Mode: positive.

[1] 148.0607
84.0445 <1000> [C4H6NO+ (loss of CH2O2 + H2O)]  84.0809 <346>  102.0551 <331> [C4H8NO2+ (loss of CH2O2)]  130.0502 <295> [C5H8NO3+ (loss of H2O)]  130.0866 <143>  56.0500 <122> [C3H6N+ (loss of C2H4O4)]  104.0529 <99>  133.0321 <78>  148.0607 <64> [C5H10NO4+ precursor]  85.0479 <50>
[M+H]+ of C5H9NO4: glutamic acid, NC(CCC(=O)O)C(=O)O. RT = 0.3 min.
Chance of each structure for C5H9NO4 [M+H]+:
  glutamic acid, NC(CCC(=O)O)C(=O)O 0.99
  none of these 0.01

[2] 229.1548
229.1548 <1000> [C11H21N2O3+ precursor]  142.0866 <142> [C7H12NO2+ (loss of C4H9NO)]  70.0654 <75> [C4H8N+]  60.0812 <34> [C3H10N+]  100.0757 <31> [C5H10NO+]  116.0708 <24> [C5H10NO2+]  124.0760 <16> [C7H10NO+]  196.0609 <15>  58.0656 <13> [C3H8N+]  143.0899 <11>
114.0551 <10> [C5H8NO2+]  170.0813 <10> [C8H12NO3+ (loss of C3H9N)]  114.0916 <6> [C6H12NO+]  171.0765 <6> [C7H11N2O3+ (loss of C4H10)]
The ion is C11H21N2O3+. Likely class: Carboxylic acids and derivatives. RT = 0.3 min

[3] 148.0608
84.0445 <1000> [C4H6NO+ (loss of CH2O2 + H2O)]  84.0809 <448>  102.0551 <323> [C4H8NO2+ (loss of CH2O2)]  130.0502 <306> [C5H8NO3+ (loss of H2O)]  130.0866 <188>  123.9647 <112>  148.0607 <72> [C5H10NO4+ precursor]  56.0500 <52> [C3H6N+ (loss of C2H4O4)]  85.0479 <48>
[M+H]+ of C5H9NO4: glutamic acid, NC(CCC(=O)O)C(=O)O. RT = 0.7 min.
Chance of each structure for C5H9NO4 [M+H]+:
  glutamic acid, NC(CCC(=O)O)C(=O)O 0.98
  none of these 0.02

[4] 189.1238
86.0966 <1000> [C5H12N+]  143.1182 <802> [C7H15N2O+ (loss of CH2O2)]  132.1022 <544> [C6H14NO2+ (loss of C2H3NO)]  75.0556 <242> [C2H7N2O+]  144.1214 <62>  87.0999 <55>
Likely formula C8H16N2O3 ([M+H]+, ion C8H17N2O3+). Likely class: Carboxylic acids and derivatives. RT = 0.6 min.
Chance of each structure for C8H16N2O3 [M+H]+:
  Gly-Ile, CCC(C)C(NC(=O)CN)C(=O)O 0.15
  Gly-Leu, CC(C)CC(NC(=O)CN)C(=O)O 0.12
  none of these 0.73

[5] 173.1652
114.0916 <1000> [C6H12NO+ (loss of C3H9N)]  86.0966 <639> [C5H12N+ (loss of C4H9NO)]  131.1182 <569> [C6H15N2O+ (loss of C3H6)]  173.1652 <354> [C9H21N2O+ precursor]  156.1385 <272> [C9H18NO+ (loss of NH3)]  72.0811 <175> [C4H10N+]  115.0949 <69>  113.1075 <58> [C6H13N2+ (loss of C3H8O)]  100.0758 <53> [C5H10NO+ (loss of C4H11N)]  103.1231 <47> [C5H15N2+ (loss of C4H6O)]
71.0494 <42> [C4H7O+]
The ion is C9H21N2O+. Likely class: Carboximidic acids and derivatives. RT = 0.5 min

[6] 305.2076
251.1756 <1000> [C14H23N2O2+ (loss of 3 H2O)]  156.1385 <469> [C9H18NO+]  150.0916 <335> [C9H12NO+]  159.0918 <316> [C10H11N2+]  70.0655 <288> [C4H8N+]  84.0810 <234> [C5H10N+]  305.2077 <146> [C14H29N2O5+ precursor]  72.0811 <142> [C4H10N+]  252.1791 <141>  289.1189 <111>
130.0657 <111> [C9H8N+]  172.0394 <94>  132.0810 <89> [C9H10N+]  98.0965 <87> [C6H12N+]  130.0867 <74> [C6H12NO2+]  173.1652 <67> [C9H21N2O+]  86.0966 <62> [C5H12N+]  190.0502 <57>  90.9768 <54>  170.0604 <53>
167.1180 <51> [C9H15N2O+]  157.1418 <49>  154.1229 <48> [C9H16NO+]  286.1552 <47>  130.0503 <41> [C5H8NO3+]  269.1866 <41> [C14H25N2O3+ (loss of 2 H2O)]
Ion C14H29N2O5+; neutral C14H28N2O5, RDBE 2; structure open. RT = 0.8 min

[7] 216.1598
170.1543 <1000> [C10H20NO+ (loss of CH2O2)]  198.0766 <309>  216.1597 <161> [C11H22NO3+ precursor]  130.0503 <150> [C5H8NO3+ (loss of C6H14)]  171.1576 <114>  70.0655 <108> [C4H8N+]  86.0966 <81> [C5H12N+]  148.0607 <77>  84.0810 <74> [C5H10N+]  102.0915 <70> [C5H12NO+]
72.0811 <69> [C4H10N+]  84.0445 <69> [C4H6NO+]  158.1179 <69> [C8H16NO2+ (loss of C3H6O)]  116.0709 <67> [C5H10NO2+]  172.1334 <64> [C9H18NO2+ (loss of C2H4O)]  152.1436 <60> [C10H18N+ (loss of CH2O2 + H2O)]  170.0814 <58>  81.0701 <53> [C6H9+]  90.0550 <46> [C3H8NO2+]  69.0703 <42> [C5H9+]
Likely formula C11H21NO3 ([M+H]+, ion C11H22NO3+). Likely class: Carboxylic acids and derivatives. RT = 0.7 min

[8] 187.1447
145.1339 <1000> [C7H17N2O+ (loss of C2H2O)]  128.1073 <799> [C7H14NO+ from *CCCCCNC(C)=O]  86.0966 <678> [C5H12N+]  187.1447 <272> [C9H19N2O2+ precursor]  146.1371 <84>  129.1107 <79>  140.1438 <74>  114.0916 <63> [C6H12NO+ from *CCCCNC(C)=O]  72.0447 <59> [C3H6NO+]  87.0999 <44>
131.1183 <41> [C6H15N2O+ (loss of C3H4O)]  55.9349 <41>
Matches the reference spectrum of N-(5-acetamidopentyl)acetamide. Formula C9H18N2O2, ion [M+H]+, structure CC(=O)NCCCCCNC(C)=O. RT = 0.9 min

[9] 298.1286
280.1181 <1000> [C14H18NO5+ (loss of H2O)]  234.1127 <628> [C13H16NO3+ (loss of CH2O2 + H2O)]  262.1074 <390> [C14H16NO4+ (loss of 2 H2O)]  120.0810 <314> [C8H10N+]  70.0656 <161> [C4H8N+]  132.0812 <137> [C9H10N+]  96.0447 <133> [C5H6NO+]  87.0443 <131> [C4H7O2+]  131.0583 <118>  222.0766 <117> [C11H12NO4+ (loss of C3H8O2)]
235.1164 <114>  89.0599 <103> [C4H9O2+]  281.1221 <99>  252.1235 <98> [C13H18NO4+ (loss of CH2O2)]  187.1082 <90>  86.0966 <87> [C5H12N+]  133.0863 <86> [C6H13O3+]  280.1667 <86>  209.1271 <85>  166.0869 <85> [C9H12NO2+]
178.0870 <79> [C10H12NO2+]  91.8907 <76>  144.0812 <75> [C10H10N+]  198.0920 <74> [C13H12NO+]  72.0811 <73> [C4H10N+]  110.0716 <71>  130.0656 <70> [C9H8N+]  162.0922 <64> [C10H12NO+]  116.0708 <60> [C5H10NO2+]  84.0810 <59> [C5H10N+]
97.0285 <56> [C5H5O2+]  87.0317 <52>  251.9005 <49>  102.0551 <49> [C4H8NO2+]  73.0288 <49> [C3H5O2+]  194.0822 <48> [C10H12NO3+]
Likely formula C14H19NO6 ([M+H]+, ion C14H20NO6+). Likely class: Carboxylic acids and derivatives. RT = 0.8 min.
Chance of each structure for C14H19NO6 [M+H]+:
  O=C(O)C(Cc1ccccc1)NCC1(O)OCC(O)C1O 0.24
  O=C(O)C(Cc1ccccc1)NCC(=O)C(O)C(O)CO 0.19
  none of these 0.57

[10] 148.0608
84.0446 <1000> [C4H6NO+ (loss of CH2O2 + H2O)]  84.0810 <402>  130.0503 <361> [C5H8NO3+ (loss of H2O)]  102.0551 <336> [C4H8NO2+ (loss of CH2O2)]  123.9647 <263>  130.0867 <183>  148.0608 <86> [C5H10NO4+ precursor]  130.9667 <78>  105.9632 <68>  105.9540 <61>
87.0999 <59>  64.9277 <57>  56.0500 <51> [C3H6N+ (loss of C2H4O4)]  85.0479 <51>  121.9665 <46>  88.9527 <45>  87.0442 <43> [C4H7O2+ (loss of CH3NO2)]
[M+H]+ of C5H9NO4: glutamic acid, NC(CCC(=O)O)C(=O)O. Likely class: Carboxylic acids and derivatives. RT = 0.8 min.
Chance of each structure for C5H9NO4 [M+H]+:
  glutamic acid, NC(CCC(=O)O)C(=O)O 0.95
  none of these 0.05

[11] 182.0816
136.0761 <1000> [C8H10NO+ (loss of CH2O2)]  165.0549 <407> [C9H9O3+ (loss of NH3)]  123.0443 <357> [C7H7O2+ (loss of C2H5NO)]  119.0494 <216> [C8H7O+ (loss of CH5NO2)]  147.0444 <184> [C9H7O2+ (loss of H2O + NH3)]  113.9639 <124>  137.0794 <102>  91.0543 <60> [C7H7+ (loss of C2H5NO3)]  182.0815 <51> [C9H12NO3+ precursor]  166.0581 <43>
Putatively Tyrosine (C9H11NO3, [M+H]+): NC(Cc1ccc(O)cc1)C(=O)O. RT = 0.3 min

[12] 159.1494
86.0965 <1000> [C5H12N+ from *CCCCCN]  142.1229 <511> [C8H16NO+ (loss of NH3)]  159.1493 <461> [C8H19N2O+ precursor]  86.0602 <93> [C4H8NO+ from *CNC(=O)CC]  87.0998 <57>  143.1262 <49>  103.1230 <49> [C5H15N2+ from *NCCCCCN]
Neutral formula C8H18N2O ([M+H]+); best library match C3:0 Cadaverine, SMILES CCC(=O)NCCCCCN. RT = 0.3 min

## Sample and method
Organism or sample type: Homo sapiens
Acquired on: Q Exactive
Study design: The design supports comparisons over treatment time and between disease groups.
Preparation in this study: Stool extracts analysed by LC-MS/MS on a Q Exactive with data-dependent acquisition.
Time: week 2
Clinical group: Crohn's disease
Material: feces
Data set: Untargeted Metabolomics Samples UCSD
Keywords: untargeted metabolomics, LCMS
MassIVE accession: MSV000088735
